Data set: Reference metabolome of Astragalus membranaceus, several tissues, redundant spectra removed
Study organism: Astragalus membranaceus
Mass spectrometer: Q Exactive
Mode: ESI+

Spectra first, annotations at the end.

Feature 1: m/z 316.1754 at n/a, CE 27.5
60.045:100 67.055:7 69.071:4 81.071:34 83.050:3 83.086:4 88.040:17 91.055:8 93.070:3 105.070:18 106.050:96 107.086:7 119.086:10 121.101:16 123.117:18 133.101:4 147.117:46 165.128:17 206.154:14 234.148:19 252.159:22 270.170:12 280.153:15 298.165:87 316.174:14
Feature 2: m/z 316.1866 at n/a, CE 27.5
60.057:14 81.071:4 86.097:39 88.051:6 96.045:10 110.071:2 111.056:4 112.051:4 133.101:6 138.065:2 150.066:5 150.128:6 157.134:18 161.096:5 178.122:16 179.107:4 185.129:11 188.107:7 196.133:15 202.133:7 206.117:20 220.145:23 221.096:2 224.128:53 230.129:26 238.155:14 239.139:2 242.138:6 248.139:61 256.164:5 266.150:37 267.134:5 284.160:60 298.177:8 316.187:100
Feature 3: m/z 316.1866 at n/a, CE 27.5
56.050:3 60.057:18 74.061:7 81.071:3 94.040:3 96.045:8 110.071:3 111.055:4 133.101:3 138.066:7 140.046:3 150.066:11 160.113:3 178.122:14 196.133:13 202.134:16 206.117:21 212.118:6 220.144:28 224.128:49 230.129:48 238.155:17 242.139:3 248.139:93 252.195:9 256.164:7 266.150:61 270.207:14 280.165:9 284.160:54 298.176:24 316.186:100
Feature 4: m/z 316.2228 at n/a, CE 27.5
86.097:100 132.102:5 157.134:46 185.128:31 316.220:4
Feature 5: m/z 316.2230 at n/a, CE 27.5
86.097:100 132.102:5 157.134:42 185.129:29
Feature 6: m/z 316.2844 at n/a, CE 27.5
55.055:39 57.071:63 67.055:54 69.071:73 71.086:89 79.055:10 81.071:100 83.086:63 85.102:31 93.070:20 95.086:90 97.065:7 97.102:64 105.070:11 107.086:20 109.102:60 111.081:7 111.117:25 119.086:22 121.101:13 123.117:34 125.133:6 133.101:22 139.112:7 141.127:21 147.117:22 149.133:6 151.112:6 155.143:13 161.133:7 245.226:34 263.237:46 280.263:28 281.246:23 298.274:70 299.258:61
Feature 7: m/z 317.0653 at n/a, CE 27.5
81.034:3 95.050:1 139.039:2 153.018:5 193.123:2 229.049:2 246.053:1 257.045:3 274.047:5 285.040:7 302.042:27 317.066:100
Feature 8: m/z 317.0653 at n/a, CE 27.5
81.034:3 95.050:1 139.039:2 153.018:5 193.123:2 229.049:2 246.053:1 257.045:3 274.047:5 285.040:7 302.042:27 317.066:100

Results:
1 (316.1754): C15H26NO6+; most likely C15H25NO6 as [M+H]+. No structure assigned.
Peak formulas, by exact mass: 60.045 = C2H6NO+; 67.055 = C5H7+; 81.071 = C6H9+; 88.040 = C3H6NO2+; 91.055 = C7H7+; 105.070 = C8H9+; 106.050 = C3H8NO3+; 107.086 = C8H11+; 119.086 = C9H11+ (loss of C6H15NO6); 121.101 = C9H13+ (loss of C6H13NO6); 123.117 = C9H15+ (loss of C6H11NO6); 147.117 = C11H15+ (loss of C4H11NO6); 165.128 = C11H17O+ (loss of C4H9NO5); 206.154 = C13H20NO+ (loss of C2H6O5); 234.148 = C14H20NO2+ (loss of CH6O4); 252.159 = C14H22NO3+ (loss of CH2O2 + H2O); 270.170 = C14H24NO4+ (loss of CH2O2); 298.165 = C15H24NO5+ (loss of H2O); 316.174 = C15H26NO6+ (precursor)
2 (316.1866): C14H26N3O5+; most likely C14H25N3O5 as [M+H]+. No structure assigned. (p = 0.96).
Peak formulas, by exact mass: 81.071 = C6H9+; 86.097 = C5H12N+; 96.045 = C5H6NO+; 111.056 = C5H7N2O+; 112.051 = C4H6N3O+; 133.101 = C10H13+ (loss of C4H13N3O5); 150.066 = C7H8N3O+ (loss of C7H18O4); 150.128 = C10H16N+ (loss of C4H10N2O5); 157.134 = C8H17N2O+ (loss of C6H9NO4); 161.096 = C11H13O+ (loss of C3H13N3O4); 178.122 = C11H16NO+ (loss of C3H10N2O4); 179.107 = C11H15O2+ (loss of C3H11N3O3); 185.129 = C9H17N2O2+ (loss of C5H9NO3); 188.107 = C12H14NO+ (loss of C2H12N2O4); 196.133 = C11H18NO2+ (loss of C3H8N2O3); 202.133 = C12H16N3+ (loss of C2H10O5); 206.117 = C12H16NO2+ (loss of C2H10N2O3); 220.145 = C12H18N3O+ (loss of C2H8O4); 224.128 = C12H18NO3+ (loss of C2H8N2O2); 230.129 = C13H16N3O+ (loss of CH10O4); 238.155 = C12H20N3O2+ (loss of C2H6O3); 242.138 = C12H20NO4+ (loss of C2H6N2O); 248.139 = C13H18N3O2+ (loss of CH8O3); 266.150 = C13H20N3O3+ (loss of CH6O2); 267.134 = C13H19N2O4+ (loss of CH7NO); 284.160 = C13H22N3O4+ (loss of CH4O); 298.177 = C14H24N3O4+ (loss of H2O); 316.187 = C14H26N3O5+ (precursor)
3 (316.1866): C14H26N3O5+; most likely C14H25N3O5 as [M+H]+. No structure assigned.
Peak formulas, by exact mass: 74.061 = C3H8NO+; 96.045 = C5H6NO+; 138.066 = C6H8N3O+ (loss of C8H18O4); 150.066 = C7H8N3O+ (loss of C7H18O4); 178.122 = C11H16NO+ (loss of C3H10N2O4); 196.133 = C11H18NO2+ (loss of C3H8N2O3); 202.134 = C12H16N3+ (loss of C2H10O5); 206.117 = C12H16NO2+ (loss of C2H10N2O3); 212.118 = C13H14N3+ (loss of CH12O5); 220.144 = C12H18N3O+ (loss of C2H8O4); 224.128 = C12H18NO3+ (loss of C2H8N2O2); 230.129 = C13H16N3O+ (loss of CH10O4); 238.155 = C12H20N3O2+ (loss of C2H6O3); 248.139 = C13H18N3O2+ (loss of CH8O3); 266.150 = C13H20N3O3+ (loss of CH6O2); 280.165 = C14H22N3O3+ (loss of 2 H2O); 284.160 = C13H22N3O4+ (loss of CH4O); 298.176 = C14H24N3O4+ (loss of H2O); 316.186 = C14H26N3O5+ (precursor)
4 (316.2228): C15H30N3O4+; most likely C15H29N3O4 as [M+H]+. No structure assigned.
Candidates for C15H29N3O4 [M+H]+, with the chance of each: Ala-Ile-Ile, CCC(C)C(NC(=O)C(NC(=O)C(C)N)C(C)CC)C(=O)O, p=0.08; Ala-Ile-Leu, CCC(C)C(NC(=O)C(C)N)C(=O)NC(CC(C)C)C(=O)O, p=0.06; Ala-Leu-Ile, CCC(C)C(NC(=O)C(CC(C)C)NC(=O)C(C)N)C(=O)O, p=0.05; Ala-Leu-Leu, CC(C)CC(NC(=O)C(CC(C)C)NC(=O)C(C)N)C(=O)O, p=0.03; none of these, p=0.78
Peak formulas, by exact mass: 86.097 = C5H12N+; 132.102 = C6H14NO2+ (loss of C9H16N2O2); 157.134 = C8H17N2O+ (loss of C7H13NO3); 185.128 = C9H17N2O2+ (loss of C6H13NO2); 316.220 = C15H30N3O4+ (precursor)
5 (316.2230): C15H30N3O4+; most likely C15H29N3O4 as [M+H]+. No structure assigned.
Candidates for C15H29N3O4 [M+H]+, with the chance of each: Ala-Ile-Ile, CCC(C)C(NC(=O)C(NC(=O)C(C)N)C(C)CC)C(=O)O, p=0.08; Ala-Ile-Leu, CCC(C)C(NC(=O)C(C)N)C(=O)NC(CC(C)C)C(=O)O, p=0.06; Ala-Leu-Ile, CCC(C)C(NC(=O)C(CC(C)C)NC(=O)C(C)N)C(=O)O, p=0.05; Ala-Leu-Leu, CC(C)CC(NC(=O)C(CC(C)C)NC(=O)C(C)N)C(=O)O, p=0.03; none of these, p=0.78
Peak formulas, by exact mass: 86.097 = C5H12N+; 132.102 = C6H14NO2+ (loss of C9H16N2O2); 157.134 = C8H17N2O+ (loss of C7H13NO3); 185.129 = C9H17N2O2+ (loss of C6H13NO2)
6 (316.2844): Composition C18H38NO3+; not identified further.
Peak formulas, by exact mass: 55.055 = C4H7+; 57.071 = C4H9+; 67.055 = C5H7+; 69.071 = C5H9+; 71.086 = C5H11+; 79.055 = C6H7+; 81.071 = C6H9+; 83.086 = C6H11+; 85.102 = C6H13+; 93.070 = C7H9+; 95.086 = C7H11+; 97.065 = C6H9O+; 97.102 = C7H13+; 105.070 = C8H9+; 107.086 = C8H11+; 109.102 = C8H13+; 111.081 = C7H11O+; 111.117 = C8H15+; 119.086 = C9H11+ (loss of C9H27NO3); 121.101 = C9H13+ (loss of C9H25NO3); 123.117 = C9H15+ (loss of C9H23NO3); 125.133 = C9H17+ (loss of C9H21NO3); 133.101 = C10H13+ (loss of C8H25NO3); 139.112 = C9H15O+ (loss of C9H23NO2); 141.127 = C9H17O+ (loss of C9H21NO2); 147.117 = C11H15+ (loss of C7H23NO3); 149.133 = C11H17+ (loss of C7H21NO3); 151.112 = C10H15O+ (loss of C8H23NO2); 155.143 = C10H19O+ (loss of C8H19NO2); 161.133 = C12H17+ (loss of C6H21NO3); 245.226 = C18H29+ (loss of H9NO3); 263.237 = C18H31O+ (loss of 2 H2O + NH3); 280.263 = C18H34NO+ (loss of 2 H2O); 298.274 = C18H36NO2+ (loss of H2O); 299.258 = C18H35O3+ (loss of NH3)
7 (317.0653): Composition C16H13O7+; not identified further.
Peak formulas, by exact mass: 81.034 = C5H5O+; 95.050 = C6H7O+; 139.039 = C7H7O3+ (loss of C9H6O4); 153.018 = C7H5O4+ (loss of C9H8O3); 229.049 = C13H9O4+ (loss of C3H4O3); 257.045 = C14H9O5+ (loss of C2H4O2); 274.047 = C14H10O6+•; 285.040 = C15H9O6+ (loss of CH4O); 302.042 = C15H10O7+•; 317.066 = C16H13O7+ (precursor)
8 (317.0653): Composition C16H13O7+; not identified further.
Peak formulas, by exact mass: 81.034 = C5H5O+; 95.050 = C6H7O+; 139.039 = C7H7O3+ (loss of C9H6O4); 153.018 = C7H5O4+ (loss of C9H8O3); 229.049 = C13H9O4+ (loss of C3H4O3); 257.045 = C14H9O5+ (loss of C2H4O2); 274.047 = C14H10O6+•; 285.040 = C15H9O6+ (loss of CH4O); 302.042 = C15H10O7+•; 317.066 = C16H13O7+ (precursor)
